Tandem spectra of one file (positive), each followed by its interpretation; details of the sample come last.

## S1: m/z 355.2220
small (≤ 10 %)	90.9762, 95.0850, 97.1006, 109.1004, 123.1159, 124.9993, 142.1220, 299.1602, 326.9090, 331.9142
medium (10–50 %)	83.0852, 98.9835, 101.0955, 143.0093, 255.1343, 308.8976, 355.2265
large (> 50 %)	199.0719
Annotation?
C16H36O6P+; most likely C16H35O6P as [M+H]+. No structure assigned. Confidence 0.97. It comes off at 614 s.
Ranked candidates for C16H35O6P [M+H]+: CCCCOCCOP(=O)(OCCCC)OCCOCCCC (in silico): 0.22; something else: 0.78
Assigned peaks: 299.1602 C12H28O6P+ loss of C4H8; 255.1343 C10H24O5P+; 199.0719 C6H16O5P+; 143.0093 C2H8O5P+; 124.9993 C2H6O4P+; 101.0955 C6H13O+; 98.9835 H4O4P+; 95.0850 C7H11+; 83.0852 C6H11+

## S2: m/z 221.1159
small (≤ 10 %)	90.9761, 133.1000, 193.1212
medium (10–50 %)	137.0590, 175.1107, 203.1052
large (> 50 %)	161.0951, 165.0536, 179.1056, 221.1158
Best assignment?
Ion formula C13H17O3+; adduct and structure open. Confidence 1.00. It comes off at 616 s.
Assigned peaks: 221.1158 C13H17O3+ (precursor); 203.1052 C13H15O2+ loss of H2O; 179.1056 C11H15O2+ loss of C2H2O; 175.1107 C12H15O+ loss of CH2O2; 165.0536 C9H9O3+ loss of C4H8; 161.0951 C11H13O+ loss of C2H4O2; 137.0590 C8H9O2+ loss of C5H8O; 133.1000 C10H13+ loss of C3H4O3

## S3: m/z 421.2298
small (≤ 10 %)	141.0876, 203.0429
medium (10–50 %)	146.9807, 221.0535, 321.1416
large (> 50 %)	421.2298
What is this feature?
C18H39NaO7P+; most likely C18H39O7P as [M+Na]+. No structure assigned. Confidence 1.00. It comes off at 618 s.
Ranked candidates for C18H39O7P [M+Na]+: Tri(butoxyethyl)phosphate, CCCCOCCOP(=O)(OCCOCCCC)OCCOCCCC: 0.17; something else: 0.83
Assigned peaks: 421.2298 C18H39NaO7P+ (precursor); 321.1416 C12H27NaO6P+; 221.0535 C6H15NaO5P+; 203.0429 C6H13NaO4P+; 146.9807 C2H5NaO4P+; 141.0876 C6H14NaO2+

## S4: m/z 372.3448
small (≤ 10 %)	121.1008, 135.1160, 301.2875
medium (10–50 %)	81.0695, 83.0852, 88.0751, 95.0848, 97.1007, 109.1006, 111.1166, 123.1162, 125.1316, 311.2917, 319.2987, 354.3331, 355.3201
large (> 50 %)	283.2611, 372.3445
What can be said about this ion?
Ion formula C22H46NO3+; adduct and structure open. Confidence 0.94. It comes off at 620 s.
Assigned peaks: 372.3445 C22H46NO3+ (precursor); 311.2917 C20H39O2+ loss of C2H7NO; 301.2875 C22H37+ loss of H9NO3; 283.2611 C18H35O2+ loss of C4H11NO; 135.1160 C10H15+; 125.1316 C9H17+; 123.1162 C9H15+; 121.1008 C9H13+; 111.1166 C8H15+; 109.1006 C8H13+; 97.1007 C7H13+; 95.0848 C7H11+; 88.0751 C4H10NO+; 83.0852 C6H11+; 81.0695 C6H9+

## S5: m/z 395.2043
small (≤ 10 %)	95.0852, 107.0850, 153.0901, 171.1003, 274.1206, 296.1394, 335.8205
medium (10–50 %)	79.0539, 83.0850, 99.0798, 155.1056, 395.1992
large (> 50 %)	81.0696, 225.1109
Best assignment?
Formula only (level 4): ion C21H31O7+; adduct uncertain. It comes off at 626 s.
Assigned peaks: 395.1992 C21H31O7+ (precursor); 225.1109 C12H17O4+; 171.1003 C9H15O3+; 155.1056 C9H15O2+; 153.0901 C9H13O2+; 107.0850 C8H11+; 99.0798 C6H11O+; 95.0852 C7H11+; 83.0850 C6H11+; 81.0696 C6H9+; 79.0539 C6H7+

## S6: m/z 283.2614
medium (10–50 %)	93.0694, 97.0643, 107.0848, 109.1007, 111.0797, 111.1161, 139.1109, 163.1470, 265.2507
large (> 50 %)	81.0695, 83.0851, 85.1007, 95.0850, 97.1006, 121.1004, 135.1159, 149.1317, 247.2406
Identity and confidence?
Ion formula C18H35O2+; adduct and structure open. Confidence 1.00. It comes off at 632 s.
Assigned peaks: 265.2507 C18H33O+ loss of H2O; 247.2406 C18H31+ loss of 2 H2O; 149.1317 C11H17+; 139.1109 C9H15O+; 135.1159 C10H15+; 121.1004 C9H13+; 111.1161 C8H15+; 111.0797 C7H11O+; 109.1007 C8H13+; 107.0848 C8H11+; 97.1006 C7H13+; 97.0643 C6H9O+; 95.0850 C7H11+; 93.0694 C7H9+; 85.1007 C6H13+; 83.0851 C6H11+; 81.0695 C6H9+

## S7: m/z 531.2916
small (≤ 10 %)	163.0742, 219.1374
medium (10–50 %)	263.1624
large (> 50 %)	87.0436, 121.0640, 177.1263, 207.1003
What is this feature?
Ion formula C30H43O8+; adduct and structure open. Confidence 0.99. It comes off at 637 s.
Assigned peaks: 263.1624 C16H23O3+; 219.1374 C14H19O2+; 207.1003 C12H15O3+; 177.1263 C12H17O+; 163.0742 C10H11O2+; 121.0640 C8H9O+; 87.0436 C4H7O2+

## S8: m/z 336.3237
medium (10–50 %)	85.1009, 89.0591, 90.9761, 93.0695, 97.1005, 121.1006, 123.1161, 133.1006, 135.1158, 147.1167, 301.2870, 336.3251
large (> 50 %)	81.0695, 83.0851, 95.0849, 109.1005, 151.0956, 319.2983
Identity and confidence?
C22H42NO+; most likely C22H41NO as [M+H]+. No structure assigned. Confidence 0.94. It comes off at 641 s.
Assigned peaks: 336.3251 C22H42NO+ (precursor); 319.2983 C22H39O+ loss of NH3; 301.2870 C22H37+ loss of H2O + NH3; 147.1167 C11H15+; 135.1158 C10H15+; 133.1006 C10H13+; 123.1161 C9H15+; 121.1006 C9H13+; 109.1005 C8H13+; 97.1005 C7H13+; 95.0849 C7H11+; 93.0695 C7H9+; 85.1009 C6H13+; 83.0851 C6H11+; 81.0695 C6H9+

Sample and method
Acquired on: Q Exactive
This injection: run type: blank
Data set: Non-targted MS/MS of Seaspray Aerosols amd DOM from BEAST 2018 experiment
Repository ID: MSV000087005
